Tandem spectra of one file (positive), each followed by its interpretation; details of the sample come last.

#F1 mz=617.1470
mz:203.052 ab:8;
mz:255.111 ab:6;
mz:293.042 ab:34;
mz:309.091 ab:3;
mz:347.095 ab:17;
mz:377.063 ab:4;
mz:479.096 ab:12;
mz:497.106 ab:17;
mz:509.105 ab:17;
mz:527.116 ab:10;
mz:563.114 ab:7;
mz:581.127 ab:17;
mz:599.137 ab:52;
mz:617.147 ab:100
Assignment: C27H30NaO15+; most likely C27H30O15 as [M+Na]+. No structure assigned. (p = 0.97). Elutes at 3.4 min.
Assigned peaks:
  203.052 C6H12NaO6+
  293.042 C15H10NaO5+
  309.091 C22H13O2+
  347.095 C12H20NaO10+
  377.063 C19H14NaO7+
  509.105 C24H22NaO11+
  527.116 C24H24NaO12+ (C3H6O3 lost)
  599.137 C27H28NaO14+ (H2O lost)
  617.147 precursor

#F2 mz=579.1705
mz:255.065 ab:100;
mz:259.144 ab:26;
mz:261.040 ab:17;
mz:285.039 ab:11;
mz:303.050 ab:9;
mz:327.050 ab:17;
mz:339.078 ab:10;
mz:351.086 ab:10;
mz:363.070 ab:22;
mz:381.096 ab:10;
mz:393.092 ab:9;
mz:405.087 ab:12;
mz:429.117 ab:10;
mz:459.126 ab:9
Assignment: C27H31O14+; most likely C27H30O14 as [M+H]+. No structure assigned. (p = 0.98). Elutes at 3.6 min.
Assigned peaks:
  255.065 C15H11O4+
  261.040 C13H9O6+
  285.039 C15H9O6+
  303.050 C15H11O7+
  327.050 C17H11O7+
  339.078 C8H19O14+
  351.086 C20H15O6+
  363.070 C17H15O9+
  381.096 C21H17O7+
  429.117 C22H21O9+
Chance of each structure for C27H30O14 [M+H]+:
  O=c1c(-c2ccc(O)cc2)coc2cc(OC3OC(CO)C(OC4OC(CO)C(O)C(O)C4O)C(O)C3O)ccc12 0.15
  other 0.85

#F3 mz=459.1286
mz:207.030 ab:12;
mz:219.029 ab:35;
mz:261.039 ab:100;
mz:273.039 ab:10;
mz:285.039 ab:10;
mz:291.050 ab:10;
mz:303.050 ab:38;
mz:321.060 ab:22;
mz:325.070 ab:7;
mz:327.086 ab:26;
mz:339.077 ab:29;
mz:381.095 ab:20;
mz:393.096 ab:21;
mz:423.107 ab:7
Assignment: Composition C23H23O10+; not identified further. (p = 0.99). Elutes at 3.6 min.
Assigned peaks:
  207.030 C10H7O5+
  219.029 C11H7O5+
  261.039 C13H9O6+
  273.039 C14H9O6+
  285.039 C15H9O6+
  291.050 C14H11O7+
  303.050 C15H11O7+
  321.060 C15H13O8+
  325.070 C18H13O6+
  327.086 C18H15O6+
  393.096 C22H17O7+ (CH6O3 lost)
  423.107 C23H19O8+ (2 H2O lost)

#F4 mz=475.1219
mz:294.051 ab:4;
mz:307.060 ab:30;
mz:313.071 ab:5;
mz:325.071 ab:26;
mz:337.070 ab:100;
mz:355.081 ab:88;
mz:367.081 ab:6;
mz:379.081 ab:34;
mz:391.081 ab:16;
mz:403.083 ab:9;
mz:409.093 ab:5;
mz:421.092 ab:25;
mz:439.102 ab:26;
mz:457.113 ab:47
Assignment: C23H23O11+; most likely C23H22O11 as [M+H]+. No structure assigned. (p = 0.97). Elutes at 3.8 min.
Assigned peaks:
  307.060 C18H11O5+
  313.071 C17H13O6+
  325.071 C18H13O6+
  337.070 C19H13O6+
  355.081 C19H15O7+
  367.081 C20H15O7+
  379.081 C21H15O7+ (C2H8O4 lost)
  391.081 C22H15O7+ (CH8O4 lost)
  403.083 C23H15O7+ (H8O4 lost)
  409.093 C22H17O8+ (CH6O3 lost)
  421.092 C23H17O8+ (3 H2O lost)
  439.102 C23H19O9+ (2 H2O lost)
  457.113 C23H21O10+ (H2O lost)

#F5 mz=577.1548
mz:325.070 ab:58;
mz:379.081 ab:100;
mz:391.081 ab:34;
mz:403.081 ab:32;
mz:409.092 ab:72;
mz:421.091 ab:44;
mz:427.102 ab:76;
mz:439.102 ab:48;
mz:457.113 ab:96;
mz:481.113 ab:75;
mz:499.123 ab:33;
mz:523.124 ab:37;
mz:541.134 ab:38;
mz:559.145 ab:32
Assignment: Composition C27H29O14+; not identified further. (p = 1.00). Elutes at 3.8 min.
Assigned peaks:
  325.070 C18H13O6+
  379.081 C21H15O7+
  409.092 C22H17O8+
  427.102 C22H19O9+
  439.102 C23H19O9+
  457.113 C23H21O10+
  481.113 C25H21O10+ (C2H8O4 lost)
  499.123 C25H23O11+ (C2H6O3 lost)
  523.124 C27H23O11+ (3 H2O lost)
  541.134 C27H25O12+ (2 H2O lost)
  559.145 C27H27O13+ (H2O lost)
Chance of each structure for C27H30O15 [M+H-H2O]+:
  Vicenin 2, O=c1cc(-c2ccc(O)cc2)oc2c(C3OC(CO)C(O)C(O)C3O)c(O)c(C3OC(CO)C(O)C(O)C3O)c(O)c12 0.20
  O=c1c(-c2ccc(O)cc2)coc2c(C3OC(CO)C(O)C(O)C3O)c(O)c(C3OC(CO)C(O)C(O)C3O)c(O)c12 0.06
  other 0.74

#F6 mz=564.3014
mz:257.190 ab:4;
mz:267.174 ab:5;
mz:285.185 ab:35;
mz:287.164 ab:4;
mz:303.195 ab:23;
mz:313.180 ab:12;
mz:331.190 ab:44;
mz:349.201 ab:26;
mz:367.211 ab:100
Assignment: C26H46NO12+; most likely C26H42O12 as [M+NH4]+. No structure assigned. Class: Prenol lipids. (p = 0.99). Elutes at 4.0 min.
Assigned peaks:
  257.190 C18H25O+
  267.174 C19H23O+
  285.185 C19H25O2+
  287.164 C18H23O3+
  303.195 C19H27O3+
  367.211 C20H31O6+

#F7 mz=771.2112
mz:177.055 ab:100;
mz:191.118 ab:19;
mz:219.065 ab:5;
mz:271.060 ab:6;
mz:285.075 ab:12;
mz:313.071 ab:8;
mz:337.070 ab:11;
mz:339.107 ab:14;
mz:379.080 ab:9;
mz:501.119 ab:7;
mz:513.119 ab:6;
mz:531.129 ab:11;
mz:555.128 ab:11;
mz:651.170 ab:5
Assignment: Composition C37H39O18+; not identified further. Class: Flavonoids. (p = 1.00). Elutes at 4.1 min.
Assigned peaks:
  177.055 C10H9O3+
  219.065 C12H11O4+
  271.060 C15H11O5+
  285.075 C16H13O5+
  313.071 C17H13O6+
  337.070 C19H13O6+
  339.107 C16H19O8+
  379.080 C21H15O7+
  501.119 C28H21O9+
  513.119 C29H21O9+
  531.129 C29H23O10+
  651.170 C33H31O14+

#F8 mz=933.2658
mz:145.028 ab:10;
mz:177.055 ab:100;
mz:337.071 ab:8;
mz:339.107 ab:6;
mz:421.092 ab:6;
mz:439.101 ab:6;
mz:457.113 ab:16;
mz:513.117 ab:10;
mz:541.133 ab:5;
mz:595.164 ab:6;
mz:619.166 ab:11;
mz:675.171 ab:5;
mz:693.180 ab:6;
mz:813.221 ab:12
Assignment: Composition C43H49O23+; not identified further. Class: Flavonoids. (p = 1.00). Elutes at 4.2 min.
Assigned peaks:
  145.028 C9H5O2+
  177.055 C10H9O3+
  337.071 C19H13O6+
  339.107 C16H19O8+
  421.092 C23H17O8+
  439.101 C23H19O9+
  457.113 C23H21O10+
  513.117 C29H21O9+
  541.133 C27H25O12+
  595.164 C27H31O15+
  619.166 C29H31O15+
  675.171 C35H31O14+
  693.180 C35H33O15+
  813.221 C39H41O19+

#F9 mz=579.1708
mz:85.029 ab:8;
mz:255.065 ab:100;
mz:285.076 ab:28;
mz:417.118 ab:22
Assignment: C27H31O14+; most likely C27H30O14 as [M+H]+. No structure assigned. (p = 0.91). Elutes at 4.4 min.
Assigned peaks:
  85.029 C4H5O2+
  255.065 C15H11O4+
  285.076 C16H13O5+
  417.118 C21H21O9+

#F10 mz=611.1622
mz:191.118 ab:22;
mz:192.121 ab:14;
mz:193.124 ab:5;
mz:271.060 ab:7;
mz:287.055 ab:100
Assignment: Composition C27H31O16+; not identified further. Class: Flavonoids. (p = 0.97). Elutes at 4.5 min.
Assigned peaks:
  271.060 C15H11O5+
  287.055 C15H11O6+

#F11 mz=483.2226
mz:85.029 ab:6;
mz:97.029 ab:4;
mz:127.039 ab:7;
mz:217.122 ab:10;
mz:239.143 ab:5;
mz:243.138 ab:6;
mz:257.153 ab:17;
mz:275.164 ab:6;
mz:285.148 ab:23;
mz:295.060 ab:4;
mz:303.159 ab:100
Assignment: Composition C24H35O10+; not identified further. (p = 0.94). Elutes at 4.9 min.
Assigned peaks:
  85.029 C4H5O2+
  97.029 C5H5O2+
  127.039 C6H7O3+
  217.122 C14H17O2+
  239.143 C17H19O+
  243.138 C16H19O2+
  257.153 C17H21O2+
  275.164 C17H23O3+
  285.148 C18H21O3+
  303.159 C18H23O4+

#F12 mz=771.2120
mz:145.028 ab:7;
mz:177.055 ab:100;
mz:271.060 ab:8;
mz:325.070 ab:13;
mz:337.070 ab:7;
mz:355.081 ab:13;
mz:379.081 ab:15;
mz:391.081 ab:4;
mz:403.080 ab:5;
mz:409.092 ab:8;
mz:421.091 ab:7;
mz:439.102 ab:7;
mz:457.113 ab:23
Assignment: Composition C37H39O18+; not identified further. (p = 1.00). Elutes at 4.9 min.
Assigned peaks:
  145.028 C9H5O2+
  177.055 C10H9O3+
  271.060 C15H11O5+
  325.070 C18H13O6+
  337.070 C19H13O6+
  355.081 C19H15O7+
  379.081 C21H15O7+
  391.081 C22H15O7+
  403.080 C23H15O7+
  409.092 C22H17O8+
  421.091 C23H17O8+
  439.102 C23H19O9+
  457.113 C23H21O10+

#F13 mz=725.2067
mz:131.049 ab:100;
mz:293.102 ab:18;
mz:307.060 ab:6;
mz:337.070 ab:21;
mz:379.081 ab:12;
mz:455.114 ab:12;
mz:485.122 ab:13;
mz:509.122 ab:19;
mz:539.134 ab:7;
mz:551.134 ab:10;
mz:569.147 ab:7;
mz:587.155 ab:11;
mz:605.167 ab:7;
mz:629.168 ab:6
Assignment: C36H37O16+; most likely C36H36O16 as [M+H]+. No structure assigned. Class: Flavonoids. (p = 0.98). Elutes at 5.1 min.
Assigned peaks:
  131.049 C9H7O+
  293.102 C15H17O6+
  307.060 C18H11O5+
  337.070 C19H13O6+
  379.081 C21H15O7+
  455.114 C27H19O7+
  485.122 C28H21O8+
  587.155 C32H27O11+
  605.167 C32H29O12+
  629.168 C34H29O12+ (C2H8O4 lost)
Chance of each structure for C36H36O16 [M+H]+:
  O=C(C=Cc1ccccc1)OC1C(c2c(O)c(C3OC(CO)C(O)C(O)C3O)c(O)c3c(=O)cc(-c4ccc(O)cc4)oc23)OC(CO)C(O)C1O (in silico) 0.09
  O=C(C=Cc1ccccc1)OC1C(c2c(O)c(C3OC(CO)C(O)C(O)C3O)c3oc(-c4ccc(O)cc4)cc(=O)c3c2O)OC(CO)C(O)C1O (in silico) 0.05
  other 0.86

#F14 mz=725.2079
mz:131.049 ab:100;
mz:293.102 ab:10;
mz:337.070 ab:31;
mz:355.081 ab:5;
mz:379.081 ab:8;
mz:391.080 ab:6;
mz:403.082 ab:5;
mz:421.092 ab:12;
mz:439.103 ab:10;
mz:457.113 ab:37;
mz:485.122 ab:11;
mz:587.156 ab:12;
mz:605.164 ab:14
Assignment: C36H37O16+; most likely C36H36O16 as [M+H]+. No structure assigned. Class: Flavonoids. (p = 0.97). Elutes at 5.4 min.
Assigned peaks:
  131.049 C9H7O+
  293.102 C15H17O6+
  337.070 C19H13O6+
  355.081 C19H15O7+
  379.081 C21H15O7+
  391.080 C22H15O7+
  403.082 C23H15O7+
  421.092 C23H17O8+
  439.103 C23H19O9+
  457.113 C23H21O10+
  485.122 C28H21O8+
  587.156 C32H27O11+
  605.164 C32H29O12+
Chance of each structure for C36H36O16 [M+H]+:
  O=C(C=Cc1ccccc1)OC1C(c2c(O)c(C3OC(CO)C(O)C(O)C3O)c(O)c3c(=O)cc(-c4ccc(O)cc4)oc23)OC(CO)C(O)C1O (in silico) 0.09
  O=C(C=Cc1ccccc1)OC1C(c2c(O)c(C3OC(CO)C(O)C(O)C3O)c3oc(-c4ccc(O)cc4)cc(=O)c3c2O)OC(CO)C(O)C1O (in silico) 0.05
  other 0.86

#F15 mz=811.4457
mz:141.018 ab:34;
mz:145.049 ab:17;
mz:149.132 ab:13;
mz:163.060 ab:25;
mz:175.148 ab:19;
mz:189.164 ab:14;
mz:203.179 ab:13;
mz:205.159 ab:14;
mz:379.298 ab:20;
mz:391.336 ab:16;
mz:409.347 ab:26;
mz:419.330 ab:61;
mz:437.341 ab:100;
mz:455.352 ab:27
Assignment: C42H67O15+; most likely C42H66O15 as [M+H]+. No structure assigned. (p = 0.79). Elutes at 6.1 min.
Assigned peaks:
  141.018 C6H5O4+
  145.049 C6H9O4+
  149.132 C11H17+
  163.060 C6H11O5+
  175.148 C13H19+
  189.164 C14H21+
  203.179 C15H23+
  205.159 C14H21O+
  379.298 C27H39O+
  391.336 C29H43+
  409.347 C29H45O+
  419.330 C30H43O+
  437.341 C30H45O2+
  455.352 C30H47O3+
Chance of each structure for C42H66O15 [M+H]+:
  Azukisaponin III, CC1(C(=O)O)CCC2(C)CCC3(C)C(=CCC4C5(C)CCC(OC6OC(C(=O)O)C(O)C(O)C6OC6OC(CO)C(O)C(O)C6O)C(C)(CO)C5CCC43C)C2C1 0.12
  other 0.88

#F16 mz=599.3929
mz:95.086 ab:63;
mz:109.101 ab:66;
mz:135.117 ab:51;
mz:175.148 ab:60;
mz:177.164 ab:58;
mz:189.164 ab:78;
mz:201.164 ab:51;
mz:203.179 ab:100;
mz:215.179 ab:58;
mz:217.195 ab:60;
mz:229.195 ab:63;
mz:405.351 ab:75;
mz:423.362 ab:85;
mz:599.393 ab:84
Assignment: Composition C36H55O7+; not identified further. (p = 1.00). Elutes at 6.7 min.
Assigned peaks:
  95.086 C7H11+
  109.101 C8H13+
  135.117 C10H15+
  175.148 C13H19+
  177.164 C13H21+
  189.164 C14H21+
  201.164 C15H21+
  203.179 C15H23+
  215.179 C16H23+
  217.195 C16H25+
  229.195 C17H25+
  405.351 C30H45+
  423.362 C30H47O+
  599.393 precursor

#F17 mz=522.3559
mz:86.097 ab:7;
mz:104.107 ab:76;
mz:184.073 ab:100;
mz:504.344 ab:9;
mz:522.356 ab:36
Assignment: Lipid: LPC 18:1 (C26H52NO7P, [M+H]+). Elutes at 6.8 min.
Assigned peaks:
  86.097 C5H12N+
  104.107 C5H14NO+
  184.073 C5H15NO4P+
  504.344 C26H51NO6P+ (H2O lost)
  522.356 precursor

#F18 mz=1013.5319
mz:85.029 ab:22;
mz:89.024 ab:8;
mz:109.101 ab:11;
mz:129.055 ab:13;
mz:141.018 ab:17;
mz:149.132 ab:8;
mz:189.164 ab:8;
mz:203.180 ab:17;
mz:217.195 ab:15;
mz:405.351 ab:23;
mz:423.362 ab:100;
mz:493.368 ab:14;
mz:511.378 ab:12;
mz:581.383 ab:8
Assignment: Composition C51H81O20+; not identified further. (p = 0.93). Elutes at 6.8 min.
Assigned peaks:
  85.029 C4H5O2+
  89.024 C3H5O3+
  109.101 C8H13+
  129.055 C6H9O3+
  141.018 C6H5O4+
  149.132 C11H17+
  189.164 C14H21+
  203.180 C15H23+
  217.195 C16H25+
  405.351 C30H45+
  423.362 C30H47O+
  493.368 C33H49O3+
  511.378 C33H51O4+
  581.383 C36H53O6+
Chance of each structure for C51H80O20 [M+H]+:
  CC1OC(OC2C(OC3C(OC4CCC5(C)C(CCC6(C)C5CC=C5C7CC(C)(C)CC(OC=CC(=O)O)C7(C)CCC56C)C4(C)CO)OC(C(=O)O)C(O)C3O)OC(CO)C(O)C2O)C(O)C(O)C1O 0.20
  other 0.80

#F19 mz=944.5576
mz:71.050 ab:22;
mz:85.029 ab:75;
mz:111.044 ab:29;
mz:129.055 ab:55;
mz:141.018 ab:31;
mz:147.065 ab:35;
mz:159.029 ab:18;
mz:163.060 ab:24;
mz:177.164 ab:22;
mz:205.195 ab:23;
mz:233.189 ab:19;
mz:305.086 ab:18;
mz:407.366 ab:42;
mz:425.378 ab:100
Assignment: [M+NH4]+ of C48H78O17; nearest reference CC1OC(OC2C(OC3C(OC4CCC5(C)C(CCC6(C)C5CC=C5C7CC(C)(C)CC(O)C7(C)CCC56C)C4(C)C)OC(C(=O)O)C(O)C3O)OC(CO)C(O)C2O)C(O)C(O)C1O, or a close isomer. Compound class: Prenol lipids. Elutes at 6.9 min.
Assigned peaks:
  71.050 C4H7O+
  85.029 C4H5O2+
  111.044 C6H7O2+
  129.055 C6H9O3+
  141.018 C6H5O4+
  147.065 C6H11O4+
  159.029 C6H7O5+
  163.060 C6H11O5+
  177.164 C13H21+
  205.195 C15H25+
  233.189 C16H25O+
  305.086 C12H17O9+
  407.366 C30H47+
  425.378 C30H49O+

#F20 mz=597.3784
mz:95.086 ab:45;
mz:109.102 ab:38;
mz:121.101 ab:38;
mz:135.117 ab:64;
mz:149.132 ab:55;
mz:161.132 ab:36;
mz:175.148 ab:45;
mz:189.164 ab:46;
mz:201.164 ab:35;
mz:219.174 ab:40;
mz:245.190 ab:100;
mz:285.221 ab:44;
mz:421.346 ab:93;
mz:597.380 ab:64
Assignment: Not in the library, but it fragments like a known compound (CC(=O)OCC1(C)C(OC(C)=O)CCC2(C)CC3CCC4C(=CC(=O)C5C(C)(C)C(OC(C)=O)CCC45C)CC3(C)CC21) offset by -2.0157 = -H2. Formula C36H52O7, [M+H]+. Likely change: two fewer hydrogens (one more ring or double bond). The link is tentative. Elutes at 7.0 min.
Assigned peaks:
  95.086 C7H11+
  109.102 C8H13+
  121.101 C9H13+
  135.117 C10H15+
  149.132 C11H17+
  161.132 C12H17+
  175.148 C13H19+
  189.164 C14H21+
  201.164 C15H21+
  219.174 C15H23O+
  245.190 C17H25O+
  421.346 C30H45O+
  597.380 precursor

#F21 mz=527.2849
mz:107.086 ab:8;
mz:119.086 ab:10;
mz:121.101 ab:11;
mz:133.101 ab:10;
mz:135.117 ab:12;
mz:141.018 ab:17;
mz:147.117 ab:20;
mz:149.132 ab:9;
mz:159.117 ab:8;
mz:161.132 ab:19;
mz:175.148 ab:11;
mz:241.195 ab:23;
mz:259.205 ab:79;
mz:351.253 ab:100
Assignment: Composition C27H43O10+; not identified further. (p = 0.93). Elutes at 7.0 min.
Assigned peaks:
  107.086 C8H11+
  119.086 C9H11+
  121.101 C9H13+
  133.101 C10H13+
  135.117 C10H15+
  141.018 C6H5O4+
  147.117 C11H15+
  149.132 C11H17+
  159.117 C12H15+
  161.132 C12H17+
  175.148 C13H19+
  241.195 C18H25+
  259.205 C18H27O+
  351.253 C21H35O4+

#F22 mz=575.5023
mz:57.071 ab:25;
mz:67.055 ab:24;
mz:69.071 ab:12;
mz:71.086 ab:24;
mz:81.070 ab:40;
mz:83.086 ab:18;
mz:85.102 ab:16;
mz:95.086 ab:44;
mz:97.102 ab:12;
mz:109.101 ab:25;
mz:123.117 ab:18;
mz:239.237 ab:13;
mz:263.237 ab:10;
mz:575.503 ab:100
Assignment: Composition C37H67O4+; not identified further. Class: Glycerolipids. (p = 1.00). Elutes at 7.3 min.
Assigned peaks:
  57.071 C4H9+
  67.055 C5H7+
  69.071 C5H9+
  71.086 C5H11+
  81.070 C6H9+
  83.086 C6H11+
  85.102 C6H13+
  95.086 C7H11+
  97.102 C7H13+
  109.101 C8H13+
  123.117 C9H15+
  239.237 C16H31O+
  263.237 C18H31O+
  575.503 precursor

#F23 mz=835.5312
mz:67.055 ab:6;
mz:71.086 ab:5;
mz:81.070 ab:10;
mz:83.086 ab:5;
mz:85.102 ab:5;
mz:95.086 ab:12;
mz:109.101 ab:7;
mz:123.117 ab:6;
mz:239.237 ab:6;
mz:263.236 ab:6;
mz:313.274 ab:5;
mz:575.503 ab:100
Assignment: C43H80O13P+; most likely C43H79O13P as [M+H]+. No structure assigned. Class: Glycerophospholipids. (p = 0.97). Elutes at 7.4 min.
Assigned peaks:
  67.055 C5H7+
  71.086 C5H11+
  81.070 C6H9+
  83.086 C6H11+
  85.102 C6H13+
  95.086 C7H11+
  109.101 C8H13+
  123.117 C9H15+
  239.237 C16H31O+
  263.236 C18H31O+
  313.274 C19H37O3+
  575.503 C37H67O4+

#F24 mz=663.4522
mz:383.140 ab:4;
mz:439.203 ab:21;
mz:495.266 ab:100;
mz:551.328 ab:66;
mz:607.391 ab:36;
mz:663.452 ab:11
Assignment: [M+H]+ of Tris(2,4-di-tert-butylphenyl)phosphate (C42H63O4P); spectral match. CC(C)(C)c1ccc(OP(=O)(Oc2ccc(C(C)(C)C)cc2C(C)(C)C)Oc2ccc(C(C)(C)C)cc2C(C)(C)C)c(C(C)(C)C)c1. (Organic acids and derivatives / Organic phosphoric acids and derivatives). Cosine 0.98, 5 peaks. Elutes at 7.7 min.
Assigned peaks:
  383.140 C22H24O4P+
  439.203 C26H32O4P+
  495.266 C30H40O4P+
  551.328 C34H48O4P+
  607.391 C38H56O4P+ (C4H8 lost)
  663.452 precursor

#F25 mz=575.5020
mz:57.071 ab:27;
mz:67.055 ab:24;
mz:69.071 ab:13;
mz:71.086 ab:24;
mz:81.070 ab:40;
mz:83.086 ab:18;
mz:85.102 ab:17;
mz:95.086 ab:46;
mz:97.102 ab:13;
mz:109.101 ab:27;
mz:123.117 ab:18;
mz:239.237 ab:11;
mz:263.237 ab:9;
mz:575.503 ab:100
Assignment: Composition C37H67O4+; not identified further. (p = 1.00). Elutes at 7.7 min.
Assigned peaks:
  57.071 C4H9+
  67.055 C5H7+
  69.071 C5H9+
  71.086 C5H11+
  81.070 C6H9+
  83.086 C6H11+
  85.102 C6H13+
  95.086 C7H11+
  97.102 C7H13+
  109.101 C8H13+
  123.117 C9H15+
  239.237 C16H31O+
  263.237 C18H31O+
  575.503 precursor

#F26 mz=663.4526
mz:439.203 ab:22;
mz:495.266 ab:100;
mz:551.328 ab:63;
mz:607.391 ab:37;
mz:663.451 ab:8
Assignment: Level 2: Tris(2,4-di-tert-butylphenyl)phosphate | C42H63O4P | [M+H]+ | CC(C)(C)c1ccc(OP(=O)(Oc2ccc(C(C)(C)C)cc2C(C)(C)C)Oc2ccc(C(C)(C)C)cc2C(C)(C)C)c(C(C)(C)C)c1. (Organic acids and derivatives / Organic phosphoric acids and derivatives). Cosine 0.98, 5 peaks. Elutes at 8.0 min.
Assigned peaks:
  439.203 C26H32O4P+
  495.266 C30H40O4P+
  551.328 C34H48O4P+
  607.391 C38H56O4P+ (C4H8 lost)
  663.451 precursor

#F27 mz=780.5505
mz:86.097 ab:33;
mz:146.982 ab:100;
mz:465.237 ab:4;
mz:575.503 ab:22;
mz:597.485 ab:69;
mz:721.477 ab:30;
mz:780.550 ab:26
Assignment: C42H80NNaO8P+; most likely C42H80NO8P as [M+Na]+. No structure assigned. Class: Glycerophospholipids. (p = 0.99). Elutes at 8.3 min.
Assigned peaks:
  86.097 C5H12N+
  146.982 C2H5NaO4P+
  465.237 C23H39NaO6P+
  721.477 C39H71NaO8P+ (C3H9N lost)
  780.550 precursor

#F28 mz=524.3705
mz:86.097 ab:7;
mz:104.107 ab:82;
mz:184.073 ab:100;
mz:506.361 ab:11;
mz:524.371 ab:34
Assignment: LPC 18:0, C26H54NO7P, [M+H]+; lysophosphatidylcholine by its class-specific fragments. Branching and the place of the chain on the backbone are not determined. Elutes at 8.4 min.
Assigned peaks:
  86.097 C5H12N+
  104.107 C5H14NO+
  184.073 C5H15NO4P+
  506.361 C26H53NO6P+ (H2O lost)
  524.371 precursor

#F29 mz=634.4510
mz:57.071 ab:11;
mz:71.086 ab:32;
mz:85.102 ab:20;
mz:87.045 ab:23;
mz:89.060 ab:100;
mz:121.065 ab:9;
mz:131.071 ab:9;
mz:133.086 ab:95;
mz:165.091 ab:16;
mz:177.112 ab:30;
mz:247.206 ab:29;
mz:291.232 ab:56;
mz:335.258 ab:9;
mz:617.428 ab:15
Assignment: Nonoxynol-9, C33H60O10, [M+NH4]+, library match (level 2). SMILES CCCCCCCCCc1ccc(OCCOCCOCCOCCOCCOCCOCCOCCOCCO)cc1. (Phenol ethers). Elutes at 8.5 min.
Assigned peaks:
  57.071 C4H9+ (piece *CCCC)
  71.086 C5H11+ (piece *CCCCC)
  85.102 C6H13+ (piece *CCCCCC)
  87.045 C4H7O2+
  89.060 C4H9O2+ (piece *CCOCCO)
  121.065 C8H9O+
  131.071 C6H11O3+
  133.086 C6H13O3+ (piece *CCOCCOCCO)
  165.091 C10H13O2+
  177.112 C8H17O4+ (piece *CCOCCOCCOCCO)
  247.206 C17H27O+ (piece *CCOc1ccc(CCCCCCCCC)cc1)
  291.232 C19H31O2+ (piece *CCOCCOc1ccc(CCCCCCCCC)cc1)
  335.258 C21H35O3+ (piece *CCOCCOCCOc1ccc(CCCCCCCCC)cc1)
  617.428 C33H61O10+ (NH3 lost)

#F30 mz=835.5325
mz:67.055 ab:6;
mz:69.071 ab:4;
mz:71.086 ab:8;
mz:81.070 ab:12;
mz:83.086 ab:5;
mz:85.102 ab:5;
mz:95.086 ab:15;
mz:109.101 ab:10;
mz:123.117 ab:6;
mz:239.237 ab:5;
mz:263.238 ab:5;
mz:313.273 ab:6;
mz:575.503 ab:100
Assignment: C43H80O13P+; most likely C43H79O13P as [M+H]+. No structure assigned. (p = 0.97). Elutes at 8.5 min.
Assigned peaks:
  67.055 C5H7+
  69.071 C5H9+
  71.086 C5H11+
  81.070 C6H9+
  83.086 C6H11+
  85.102 C6H13+
  95.086 C7H11+
  109.101 C8H13+
  123.117 C9H15+
  239.237 C16H31O+
  263.238 C18H31O+
  313.273 C19H37O3+
  575.503 C37H67O4+

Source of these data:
Organism: Thermopsis montana
Acquired on: Orbitrap Fusion
Setting: botanical garden, adult live plants
Project: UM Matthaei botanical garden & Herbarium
